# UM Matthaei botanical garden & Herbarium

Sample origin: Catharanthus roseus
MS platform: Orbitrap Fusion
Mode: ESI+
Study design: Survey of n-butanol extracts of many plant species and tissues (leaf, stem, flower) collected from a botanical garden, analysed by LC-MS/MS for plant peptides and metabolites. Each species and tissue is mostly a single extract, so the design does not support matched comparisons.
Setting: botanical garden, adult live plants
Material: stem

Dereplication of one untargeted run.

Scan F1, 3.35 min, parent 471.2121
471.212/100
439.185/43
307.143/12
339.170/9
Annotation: Ion C25H31N2O7+, likely [M+H]+ of C25H30N2O7; structure open. Likely class: Strychnos alkaloids. Estimated probability 0.99.
Chance of each structure for C25H30N2O7 [M+H]+: CC=C1CN2CCC34C(=C(C(=O)OC)C1CC23)Nc1c(OC2OCC(O)C(O)C2O)cccc14: 16%; not listed: 84%
Peak assignments: 471.212 precursor; 439.185 C24H27N2O6+ (CH4O lost); 339.170 C20H23N2O3+; 307.143 C19H19N2O2+

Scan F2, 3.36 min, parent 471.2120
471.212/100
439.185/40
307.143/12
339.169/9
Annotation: Ion C25H31N2O7+, likely [M+H]+ of C25H30N2O7; structure open. Likely class: Strychnos alkaloids. Estimated probability 0.99.
Chance of each structure for C25H30N2O7 [M+H]+: CC=C1CN2CCC34C(=C(C(=O)OC)C1CC23)Nc1c(OC2OCC(O)C(O)C2O)cccc14: 16%; not listed: 84%
Peak assignments: 471.212 precursor; 439.185 C24H27N2O6+ (CH4O lost); 339.169 C20H23N2O3+; 307.143 C19H19N2O2+

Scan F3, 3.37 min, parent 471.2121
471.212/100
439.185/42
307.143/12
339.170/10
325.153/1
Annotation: Ion C25H31N2O7+, likely [M+H]+ of C25H30N2O7; structure open. Estimated probability 0.99.
Chance of each structure for C25H30N2O7 [M+H]+: CC=C1CN2CCC34C(=C(C(=O)OC)C1CC23)Nc1c(OC2OCC(O)C(O)C2O)cccc14: 16%; not listed: 84%
Peak assignments: 471.212 precursor; 439.185 C24H27N2O6+ (CH4O lost); 339.170 C20H23N2O3+; 307.143 C19H19N2O2+

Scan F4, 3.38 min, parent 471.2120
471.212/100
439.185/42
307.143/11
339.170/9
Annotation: Ion C25H31N2O7+, likely [M+H]+ of C25H30N2O7; structure open. Estimated probability 0.99.
Chance of each structure for C25H30N2O7 [M+H]+: CC=C1CN2CCC34C(=C(C(=O)OC)C1CC23)Nc1c(OC2OCC(O)C(O)C2O)cccc14: 16%; not listed: 84%
Peak assignments: 471.212 precursor; 439.185 C24H27N2O6+ (CH4O lost); 339.170 C20H23N2O3+; 307.143 C19H19N2O2+

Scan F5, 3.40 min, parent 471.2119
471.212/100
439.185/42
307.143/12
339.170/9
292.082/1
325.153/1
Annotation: Ion C25H31N2O7+, likely [M+H]+ of C25H30N2O7; structure open. Likely class: Strychnos alkaloids. Estimated probability 0.99.
Chance of each structure for C25H30N2O7 [M+H]+: CC=C1CN2CCC34C(=C(C(=O)OC)C1CC23)Nc1c(OC2OCC(O)C(O)C2O)cccc14: 16%; not listed: 84%
Peak assignments: 471.212 precursor; 439.185 C24H27N2O6+ (CH4O lost); 339.170 C20H23N2O3+; 307.143 C19H19N2O2+

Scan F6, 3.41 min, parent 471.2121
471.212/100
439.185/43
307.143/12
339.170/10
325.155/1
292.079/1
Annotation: Ion C25H31N2O7+, likely [M+H]+ of C25H30N2O7; structure open. Estimated probability 0.99.
Chance of each structure for C25H30N2O7 [M+H]+: CC=C1CN2CCC34C(=C(C(=O)OC)C1CC23)Nc1c(OC2OCC(O)C(O)C2O)cccc14: 16%; not listed: 84%
Peak assignments: 471.212 precursor; 439.185 C24H27N2O6+ (CH4O lost); 339.170 C20H23N2O3+; 307.143 C19H19N2O2+

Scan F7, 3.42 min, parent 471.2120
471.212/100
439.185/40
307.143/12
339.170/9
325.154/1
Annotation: Ion C25H31N2O7+, likely [M+H]+ of C25H30N2O7; structure open. Estimated probability 0.99.
Chance of each structure for C25H30N2O7 [M+H]+: CC=C1CN2CCC34C(=C(C(=O)OC)C1CC23)Nc1c(OC2OCC(O)C(O)C2O)cccc14: 16%; not listed: 84%
Peak assignments: 471.212 precursor; 439.185 C24H27N2O6+ (CH4O lost); 339.170 C20H23N2O3+; 307.143 C19H19N2O2+

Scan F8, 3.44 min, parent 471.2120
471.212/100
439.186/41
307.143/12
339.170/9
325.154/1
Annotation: Ion C25H31N2O7+, likely [M+H]+ of C25H30N2O7; structure open. Estimated probability 0.99.
Chance of each structure for C25H30N2O7 [M+H]+: CC=C1CN2CCC34C(=C(C(=O)OC)C1CC23)Nc1c(OC2OCC(O)C(O)C2O)cccc14: 16%; not listed: 84%
Peak assignments: 471.212 precursor; 439.186 C24H27N2O6+ (CH4O lost); 339.170 C20H23N2O3+; 307.143 C19H19N2O2+

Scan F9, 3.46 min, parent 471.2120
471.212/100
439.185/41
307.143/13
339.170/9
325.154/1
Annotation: Ion C25H31N2O7+, likely [M+H]+ of C25H30N2O7; structure open. Estimated probability 0.99.
Chance of each structure for C25H30N2O7 [M+H]+: CC=C1CN2CCC34C(=C(C(=O)OC)C1CC23)Nc1c(OC2OCC(O)C(O)C2O)cccc14: 16%; not listed: 84%
Peak assignments: 471.212 precursor; 439.185 C24H27N2O6+ (CH4O lost); 339.170 C20H23N2O3+; 307.143 C19H19N2O2+

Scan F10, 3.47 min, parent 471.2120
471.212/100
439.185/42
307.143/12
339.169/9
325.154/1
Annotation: Ion C25H31N2O7+, likely [M+H]+ of C25H30N2O7; structure open. Estimated probability 0.99.
Chance of each structure for C25H30N2O7 [M+H]+: CC=C1CN2CCC34C(=C(C(=O)OC)C1CC23)Nc1c(OC2OCC(O)C(O)C2O)cccc14: 16%; not listed: 84%
Peak assignments: 471.212 precursor; 439.185 C24H27N2O6+ (CH4O lost); 339.169 C20H23N2O3+; 307.143 C19H19N2O2+

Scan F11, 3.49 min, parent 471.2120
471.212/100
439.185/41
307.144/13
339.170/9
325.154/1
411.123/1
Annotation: Ion C25H31N2O7+, likely [M+H]+ of C25H30N2O7; structure open. Estimated probability 0.99.
Chance of each structure for C25H30N2O7 [M+H]+: CC=C1CN2CCC34C(=C(C(=O)OC)C1CC23)Nc1c(OC2OCC(O)C(O)C2O)cccc14: 16%; not listed: 84%
Peak assignments: 471.212 precursor; 439.185 C24H27N2O6+ (CH4O lost); 339.170 C20H23N2O3+; 307.144 C19H19N2O2+

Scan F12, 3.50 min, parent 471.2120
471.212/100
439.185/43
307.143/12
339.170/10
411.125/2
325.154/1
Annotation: Ion C25H31N2O7+, likely [M+H]+ of C25H30N2O7; structure open. Likely class: Strychnos alkaloids. Estimated probability 0.99.
Chance of each structure for C25H30N2O7 [M+H]+: CC=C1CN2CCC34C(=C(C(=O)OC)C1CC23)Nc1c(OC2OCC(O)C(O)C2O)cccc14: 16%; not listed: 84%
Peak assignments: 471.212 precursor; 439.185 C24H27N2O6+ (CH4O lost); 339.170 C20H23N2O3+; 307.143 C19H19N2O2+

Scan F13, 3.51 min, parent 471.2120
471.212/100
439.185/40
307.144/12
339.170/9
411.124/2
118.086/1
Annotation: Ion C25H31N2O7+, likely [M+H]+ of C25H30N2O7; structure open. Estimated probability 0.99.
Chance of each structure for C25H30N2O7 [M+H]+: CC=C1CN2CCC34C(=C(C(=O)OC)C1CC23)Nc1c(OC2OCC(O)C(O)C2O)cccc14: 16%; not listed: 84%
Peak assignments: 471.212 precursor; 439.185 C24H27N2O6+ (CH4O lost); 339.170 C20H23N2O3+; 307.144 C19H19N2O2+

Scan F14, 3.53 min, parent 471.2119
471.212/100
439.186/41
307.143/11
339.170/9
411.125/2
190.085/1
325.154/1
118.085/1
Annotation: Ion C25H31N2O7+, likely [M+H]+ of C25H30N2O7; structure open. Estimated probability 0.99.
Chance of each structure for C25H30N2O7 [M+H]+: CC=C1CN2CCC34C(=C(C(=O)OC)C1CC23)Nc1c(OC2OCC(O)C(O)C2O)cccc14: 16%; not listed: 84%
Peak assignments: 471.212 precursor; 439.186 C24H27N2O6+ (CH4O lost); 339.170 C20H23N2O3+; 307.143 C19H19N2O2+

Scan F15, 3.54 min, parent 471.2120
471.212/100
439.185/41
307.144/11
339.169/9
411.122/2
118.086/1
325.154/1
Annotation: Ion C25H31N2O7+, likely [M+H]+ of C25H30N2O7; structure open. Estimated probability 0.99.
Chance of each structure for C25H30N2O7 [M+H]+: CC=C1CN2CCC34C(=C(C(=O)OC)C1CC23)Nc1c(OC2OCC(O)C(O)C2O)cccc14: 16%; not listed: 84%
Peak assignments: 471.212 precursor; 439.185 C24H27N2O6+ (CH4O lost); 339.169 C20H23N2O3+; 307.144 C19H19N2O2+

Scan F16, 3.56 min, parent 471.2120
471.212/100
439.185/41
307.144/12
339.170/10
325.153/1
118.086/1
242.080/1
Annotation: Ion C25H31N2O7+, likely [M+H]+ of C25H30N2O7; structure open. Estimated probability 0.99.
Chance of each structure for C25H30N2O7 [M+H]+: CC=C1CN2CCC34C(=C(C(=O)OC)C1CC23)Nc1c(OC2OCC(O)C(O)C2O)cccc14: 16%; not listed: 84%
Peak assignments: 471.212 precursor; 439.185 C24H27N2O6+ (CH4O lost); 339.170 C20H23N2O3+; 307.144 C19H19N2O2+

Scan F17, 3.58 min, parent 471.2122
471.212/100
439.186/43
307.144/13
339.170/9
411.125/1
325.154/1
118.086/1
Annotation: Ion C25H31N2O7+, likely [M+H]+ of C25H30N2O7; structure open. Likely class: Strychnos alkaloids. Estimated probability 0.99.
Chance of each structure for C25H30N2O7 [M+H]+: CC=C1CN2CCC34C(=C(C(=O)OC)C1CC23)Nc1c(OC2OCC(O)C(O)C2O)cccc14: 16%; not listed: 84%
Peak assignments: 471.212 precursor; 439.186 C24H27N2O6+ (CH4O lost); 339.170 C20H23N2O3+; 307.144 C19H19N2O2+

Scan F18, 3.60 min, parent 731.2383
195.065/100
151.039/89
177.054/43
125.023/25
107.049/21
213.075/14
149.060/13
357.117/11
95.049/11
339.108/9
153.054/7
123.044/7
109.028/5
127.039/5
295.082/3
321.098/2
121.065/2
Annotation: Best ion formula, uncertain: C32H43O19+. Estimated probability 0.87.
Peak assignments: 357.117 C16H21O9+; 339.108 C16H19O8+; 213.075 C10H13O5+; 195.065 C10H11O4+; 177.054 C10H9O3+; 153.054 C8H9O3+; 151.039 C8H7O3+; 149.060 C9H9O2+; 127.039 C6H7O3+; 125.023 C6H5O3+; 123.044 C7H7O2+; 109.028 C6H5O2+; 107.049 C7H7O+; 95.049 C6H7O+

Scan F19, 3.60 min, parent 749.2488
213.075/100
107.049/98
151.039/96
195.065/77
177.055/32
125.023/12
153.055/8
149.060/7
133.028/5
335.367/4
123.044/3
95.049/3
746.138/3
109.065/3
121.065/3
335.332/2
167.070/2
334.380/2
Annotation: Best ion formula, uncertain: C32H45O20+. Estimated probability 0.81.
Chance of each structure for C16H22O10 [2M+H]+: Secologanate, C=CC1C(OC2OC(CO)C(O)C(O)C2O)OC=C(C(=O)O)C1CC=O: 14%; Secologanic acid, C=CC1C(OC2OC(CO)C(O)C(O)C2O)OC=C2C(=O)OC(O)CC21: 10%; not listed: 76%
Peak assignments: 213.075 C10H13O5+; 195.065 C10H11O4+; 177.055 C10H9O3+; 153.055 C8H9O3+; 151.039 C8H7O3+; 149.060 C9H9O2+; 133.028 C8H5O2+; 125.023 C6H5O3+; 107.049 C7H7O+

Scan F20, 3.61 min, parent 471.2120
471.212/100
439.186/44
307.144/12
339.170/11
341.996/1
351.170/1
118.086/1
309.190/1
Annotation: Ion C25H31N2O7+, likely [M+H]+ of C25H30N2O7; structure open. Estimated probability 0.99.
Chance of each structure for C25H30N2O7 [M+H]+: CC=C1CN2CCC34C(=C(C(=O)OC)C1CC23)Nc1c(OC2OCC(O)C(O)C2O)cccc14: 16%; not listed: 84%
Peak assignments: 471.212 precursor; 439.186 C24H27N2O6+ (CH4O lost); 339.170 C20H23N2O3+; 307.144 C19H19N2O2+

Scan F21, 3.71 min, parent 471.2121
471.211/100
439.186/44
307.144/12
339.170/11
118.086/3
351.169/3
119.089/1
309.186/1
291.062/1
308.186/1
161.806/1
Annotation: Ion C25H31N2O7+, likely [M+H]+ of C25H30N2O7; structure open. Estimated probability 0.98.
Chance of each structure for C25H30N2O7 [M+H]+: CC=C1CN2CCC34C(=C(C(=O)OC)C1CC23)Nc1c(OC2OCC(O)C(O)C2O)cccc14: 16%; not listed: 84%
Peak assignments: 471.211 precursor; 439.186 C24H27N2O6+ (CH4O lost); 351.169 C21H23N2O3+; 339.170 C20H23N2O3+; 307.144 C19H19N2O2+; 118.086 C5H12NO2+

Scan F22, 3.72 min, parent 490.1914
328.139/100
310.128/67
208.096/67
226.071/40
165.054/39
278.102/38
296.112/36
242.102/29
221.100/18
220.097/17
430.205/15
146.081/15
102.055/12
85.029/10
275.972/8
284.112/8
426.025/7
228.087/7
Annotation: Best ion formula, uncertain: C21H32NO12+. Estimated probability 0.79.
Peak assignments: 328.139 C15H22NO7+; 310.128 C15H20NO6+; 296.112 C14H18NO6+; 284.112 C13H18NO6+; 278.102 C14H16NO5+; 242.102 C11H16NO5+; 228.087 C10H14NO5+; 226.071 C10H12NO5+; 220.097 C12H14NO3+; 208.096 C11H14NO3+; 165.054 C9H9O3+; 146.081 C6H12NO3+; 102.055 C4H8NO2+; 85.029 C4H5O2+

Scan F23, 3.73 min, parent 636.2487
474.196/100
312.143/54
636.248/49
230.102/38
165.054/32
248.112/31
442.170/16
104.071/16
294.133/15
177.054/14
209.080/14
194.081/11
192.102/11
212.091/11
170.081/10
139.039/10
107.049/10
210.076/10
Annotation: Best ion formula, uncertain: C27H42NO16+. Estimated probability 0.79.
Peak assignments: 636.248 precursor; 474.196 C21H32NO11+; 442.170 C20H28NO10+; 312.143 C15H22NO6+; 294.133 C15H20NO5+; 248.112 C10H18NO6+; 230.102 C10H16NO5+; 212.091 C10H14NO4+; 210.076 C10H12NO4+; 209.080 C11H13O4+; 194.081 C10H12NO3+; 192.102 C11H14NO2+; 177.054 C10H9O3+; 170.081 C8H12NO3+; 165.054 C9H9O3+; 139.039 C7H7O3+; 107.049 C7H7O+; 104.071 C4H10NO2+

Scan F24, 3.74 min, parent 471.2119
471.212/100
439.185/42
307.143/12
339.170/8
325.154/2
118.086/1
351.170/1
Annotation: Ion C25H31N2O7+, likely [M+H]+ of C25H30N2O7; structure open. Estimated probability 0.99.
Chance of each structure for C25H30N2O7 [M+H]+: CC=C1CN2CCC34C(=C(C(=O)OC)C1CC23)Nc1c(OC2OCC(O)C(O)C2O)cccc14: 16%; not listed: 84%
Peak assignments: 471.212 precursor; 439.185 C24H27N2O6+ (CH4O lost); 339.170 C20H23N2O3+; 307.143 C19H19N2O2+

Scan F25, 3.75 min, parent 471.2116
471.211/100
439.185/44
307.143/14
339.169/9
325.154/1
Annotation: Ion C25H31N2O7+, likely [M+H]+ of C25H30N2O7; structure open. Likely class: Strychnos alkaloids. Estimated probability 0.99.
Chance of each structure for C25H30N2O7 [M+H]+: CC=C1CN2CCC34C(=C(C(=O)OC)C1CC23)Nc1c(OC2OCC(O)C(O)C2O)cccc14: 16%; not listed: 84%
Peak assignments: 471.211 precursor; 439.185 C24H27N2O6+ (CH4O lost); 339.169 C20H23N2O3+; 307.143 C19H19N2O2+

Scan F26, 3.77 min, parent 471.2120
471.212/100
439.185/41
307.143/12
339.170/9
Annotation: Ion C25H31N2O7+, likely [M+H]+ of C25H30N2O7; structure open. Estimated probability 0.99.
Chance of each structure for C25H30N2O7 [M+H]+: CC=C1CN2CCC34C(=C(C(=O)OC)C1CC23)Nc1c(OC2OCC(O)C(O)C2O)cccc14: 16%; not listed: 84%
Peak assignments: 471.212 precursor; 439.185 C24H27N2O6+ (CH4O lost); 339.170 C20H23N2O3+; 307.143 C19H19N2O2+

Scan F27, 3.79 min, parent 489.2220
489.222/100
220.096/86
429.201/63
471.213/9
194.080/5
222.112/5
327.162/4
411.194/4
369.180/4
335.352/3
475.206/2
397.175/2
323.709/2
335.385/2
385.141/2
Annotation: Ion C25H33N2O8+, likely [M+H]+ of C25H32N2O8; structure open. Estimated probability 0.96.
Chance of each structure for C25H32N2O8 [M+H]+: CCC12C=CCN3CCC4(c5cc(O)c(OC)c(O)c5N(C)C4C(O)(C(=O)OC)C1OC(C)=O)C32 (in silico): 12%; CCC12CC(CO)N3C(=O)CC4(c5ccc(OC)cc5N(C)C4C(O)(C(=O)OC)C1OC(C)=O)C32: 8%; COC(=O)N1c2c(ccc(OC)c2OC)C23CCN4CCCC5(CCC12C(O)(C(=O)OC)C5)C43O: 6%; not listed: 74%
Peak assignments: 489.222 precursor; 471.213 C25H31N2O7+ (H2O lost); 429.201 C23H29N2O6+ (C2H4O2 lost); 411.194 C23H27N2O5+ (C2H6O3 lost); 369.180 C21H25N2O4+; 222.112 C12H16NO3+; 220.096 C12H14NO3+

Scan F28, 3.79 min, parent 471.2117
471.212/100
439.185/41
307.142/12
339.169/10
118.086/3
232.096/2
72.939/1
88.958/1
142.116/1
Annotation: Ion C25H31N2O7+, likely [M+H]+ of C25H30N2O7; structure open. Likely class: Strychnos alkaloids. Estimated probability 0.99.
Chance of each structure for C25H30N2O7 [M+H]+: CC=C1CN2CCC34C(=C(C(=O)OC)C1CC23)Nc1c(OC2OCC(O)C(O)C2O)cccc14: 16%; not listed: 84%
Peak assignments: 471.212 precursor; 439.185 C24H27N2O6+ (CH4O lost); 339.169 C20H23N2O3+; 307.142 C16H21NO5+•; 118.086 C5H12NO2+

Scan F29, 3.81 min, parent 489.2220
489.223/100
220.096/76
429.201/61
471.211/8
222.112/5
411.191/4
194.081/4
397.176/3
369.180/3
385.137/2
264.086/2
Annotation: Ion C25H33N2O8+, likely [M+H]+ of C25H32N2O8; structure open. Likely class: Plumeran-type alkaloids. Estimated probability 0.96.
Chance of each structure for C25H32N2O8 [M+H]+: CCC12C=CCN3CCC4(c5cc(O)c(OC)c(O)c5N(C)C4C(O)(C(=O)OC)C1OC(C)=O)C32 (in silico): 12%; CCC12CC(CO)N3C(=O)CC4(c5ccc(OC)cc5N(C)C4C(O)(C(=O)OC)C1OC(C)=O)C32: 8%; COC(=O)N1c2c(ccc(OC)c2OC)C23CCN4CCCC5(CCC12C(O)(C(=O)OC)C5)C43O: 6%; not listed: 74%
Peak assignments: 489.223 precursor; 471.211 C25H31N2O7+ (H2O lost); 429.201 C23H29N2O6+ (C2H4O2 lost); 411.191 C23H27N2O5+ (C2H6O3 lost); 222.112 C12H16NO3+; 220.096 C12H14NO3+; 194.081 C10H12NO3+
